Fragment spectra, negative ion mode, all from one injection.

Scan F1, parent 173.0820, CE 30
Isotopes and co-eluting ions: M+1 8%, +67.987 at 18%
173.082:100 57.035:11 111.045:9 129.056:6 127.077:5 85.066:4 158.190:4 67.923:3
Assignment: Composition C8H13O4-; not identified further. Observed at 2.6 min.

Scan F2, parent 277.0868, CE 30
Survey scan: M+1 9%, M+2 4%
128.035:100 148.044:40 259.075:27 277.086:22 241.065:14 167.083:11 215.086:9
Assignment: Putatively gamma-Glutamylmethionine (C10H18N2O5S, [M-H]-): CSCCC(NC(=O)CCC(N)C(=O)O)C(=O)O. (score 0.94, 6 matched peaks). Observed at 2.4 min.

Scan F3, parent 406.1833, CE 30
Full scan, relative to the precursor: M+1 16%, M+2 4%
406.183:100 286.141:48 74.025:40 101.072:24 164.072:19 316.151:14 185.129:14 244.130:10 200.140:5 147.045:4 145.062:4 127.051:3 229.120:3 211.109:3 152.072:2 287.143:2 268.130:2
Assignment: Ion C16H28N3O9-, likely [M-H]- of C16H29N3O9; structure open. Observed at 2.4 min.

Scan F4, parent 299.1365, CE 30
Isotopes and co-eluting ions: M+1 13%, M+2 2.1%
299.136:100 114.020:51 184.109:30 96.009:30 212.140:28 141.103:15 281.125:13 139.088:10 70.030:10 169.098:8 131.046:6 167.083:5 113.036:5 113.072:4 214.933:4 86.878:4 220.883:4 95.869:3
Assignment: Ion C12H19N4O5-, likely [M-H]- of C12H20N4O5; structure open. Observed at 2.3 min.

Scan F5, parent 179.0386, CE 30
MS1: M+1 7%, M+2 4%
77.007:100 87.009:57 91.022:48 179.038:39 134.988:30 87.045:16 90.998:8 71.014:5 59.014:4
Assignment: Assigned ions: 87.009 C3H3O3-, 77.007 C2H5OS-. Composition C6H11O4S-; not identified further. Observed at 2.1 min.

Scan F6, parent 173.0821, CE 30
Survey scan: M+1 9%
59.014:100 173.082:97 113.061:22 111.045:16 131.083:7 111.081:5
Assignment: Composition C8H13O4-; not identified further. Observed at 2.1 min.

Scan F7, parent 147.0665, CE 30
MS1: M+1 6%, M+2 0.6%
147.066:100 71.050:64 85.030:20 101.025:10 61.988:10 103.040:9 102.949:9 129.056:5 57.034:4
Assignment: Peaks explained: 85.030 C4H5O2-, 71.050 C4H7O-. Composition C6H11O4-; not identified further. Observed at 2.1 min.

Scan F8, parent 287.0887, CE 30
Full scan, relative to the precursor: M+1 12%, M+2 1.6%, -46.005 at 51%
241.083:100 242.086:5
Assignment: Composition C11H15N2O7-; not identified further. Class: Pyrimidine nucleosides. Observed at 2.6 min.

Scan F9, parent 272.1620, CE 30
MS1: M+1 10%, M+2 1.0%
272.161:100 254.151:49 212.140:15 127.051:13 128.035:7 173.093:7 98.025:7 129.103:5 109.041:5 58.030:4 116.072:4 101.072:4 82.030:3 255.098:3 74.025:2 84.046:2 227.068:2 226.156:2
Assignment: Fragment formulas: 254.151 C12H20N3O3-, 212.140 C10H18N3O2-, 127.051 C5H7N2O2-. Composition C12H22N3O4-; not identified further. Observed at 1.9 min.

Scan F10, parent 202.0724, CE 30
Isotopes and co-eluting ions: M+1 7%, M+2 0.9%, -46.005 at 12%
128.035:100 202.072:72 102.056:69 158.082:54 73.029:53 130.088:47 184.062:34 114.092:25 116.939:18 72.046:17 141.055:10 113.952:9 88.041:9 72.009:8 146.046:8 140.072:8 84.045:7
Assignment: Peaks explained: 158.082 C7H12NO3-, 128.035 C5H6NO3-, 102.056 C4H8NO2-, 73.029 C3H5O2-. Composition C8H12NO5-; not identified further. Observed at 2.0 min.

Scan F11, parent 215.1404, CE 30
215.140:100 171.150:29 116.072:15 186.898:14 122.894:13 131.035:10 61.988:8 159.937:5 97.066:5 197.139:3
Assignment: Fragments: 171.150 C9H19N2O-, 116.072 C5H10NO2-, 97.066 C6H9O-. Composition C10H19N2O3-; not identified further. Class: Carboxylic acids and derivatives. Observed at 2.2 min.

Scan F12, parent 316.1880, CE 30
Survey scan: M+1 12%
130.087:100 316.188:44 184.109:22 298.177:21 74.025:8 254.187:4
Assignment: Ion C14H26N3O5-, likely [M-H]- of C14H27N3O5; structure open. Observed at 2.0 min.

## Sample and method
MS platform: Thermo Scientific Q Exactive Plus
Accession: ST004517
